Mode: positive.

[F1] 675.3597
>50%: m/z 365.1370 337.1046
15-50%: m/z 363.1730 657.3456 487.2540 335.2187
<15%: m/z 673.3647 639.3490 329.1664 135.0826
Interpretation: Main product ions: 657.3456 C36H46FN8OS+, 135.0826 C6H15OS+. C36H48FN8O2S+ fits the precursor and fragments; [M+H]+ of C36H47FN8O2S. Structure not assigned. RT 293 s.

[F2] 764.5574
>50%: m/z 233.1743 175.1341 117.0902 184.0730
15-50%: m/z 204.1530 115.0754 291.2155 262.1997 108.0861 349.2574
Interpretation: Lipid: PC O-36:6 (C44H78NO7P, [M+H]+). Only the total of carbons and double bonds is known. RT 515 s.

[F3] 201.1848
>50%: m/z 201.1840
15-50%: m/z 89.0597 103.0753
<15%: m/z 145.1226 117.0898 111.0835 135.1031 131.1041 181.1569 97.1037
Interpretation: Ion C12H25O2+, likely [M+H]+ of C12H24O2; structure open. RT 370 s.
Structure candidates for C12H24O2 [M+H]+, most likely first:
  0.30 Dodecanoic acid, CCCCCCCCCCCC(=O)O
  0.12 Methyl undecanoate, CCCCCCCCCCC(=O)OC
  0.58 not listed

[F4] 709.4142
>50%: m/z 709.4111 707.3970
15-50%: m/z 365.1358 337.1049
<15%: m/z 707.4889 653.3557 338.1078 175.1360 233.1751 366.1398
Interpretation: No annotation. RT 499 s.

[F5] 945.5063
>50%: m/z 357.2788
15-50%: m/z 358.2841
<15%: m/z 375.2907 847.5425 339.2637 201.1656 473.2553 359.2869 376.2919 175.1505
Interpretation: Peaks explained: 375.2907 C21H43O3S+, 357.2788 C24H37O2+. Ion formula C48H81O14S2+; adduct and structure open. RT 268 s.
Structure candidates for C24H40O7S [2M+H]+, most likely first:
  0.13 Ursodeoxycholic acid 3-sulfate, CC(CCC(=O)O)C1CCC2C3C(O)CC4CC(OS(=O)(=O)O)CCC4(C)C3CCC12C
  0.12 CC(CCC(=O)O)C1CCC2C3CCC4CC(OS(=O)(=O)O)CCC4(C)C3CC(O)C12C
  0.06 deoxycholic acid 12-sulfate, CC(CCC(=O)O)C1CCC2C3CCC4CC(O)CCC4(C)C3CC(OS(=O)(=O)O)C12C
  0.04 Chenodeoxycholic acid sulfate, CC(CCC(=O)O)C1CCC2C3C(OS(=O)(=O)O)CC4CC(O)CCC4(C)C3CCC12C
  0.65 not listed

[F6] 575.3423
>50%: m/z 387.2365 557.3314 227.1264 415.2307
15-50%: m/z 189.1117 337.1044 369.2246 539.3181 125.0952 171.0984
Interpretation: Fragments: 557.3314 C29H49O10+, 387.2365 C20H35O7+, 227.1264 C12H19O4+. Ion C29H51O11+, likely [M+H]+ of C29H50O11; structure open. RT 300 s.

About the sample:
Sample origin: Homo sapiens
Acquired on: maXis
Preparation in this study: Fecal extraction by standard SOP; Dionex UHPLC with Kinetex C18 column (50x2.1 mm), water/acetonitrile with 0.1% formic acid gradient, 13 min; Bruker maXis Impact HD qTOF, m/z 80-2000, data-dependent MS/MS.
Material: feces
Title: Danone fermentation study
Keywords: fecal, fermentation, fermented foods
MassIVE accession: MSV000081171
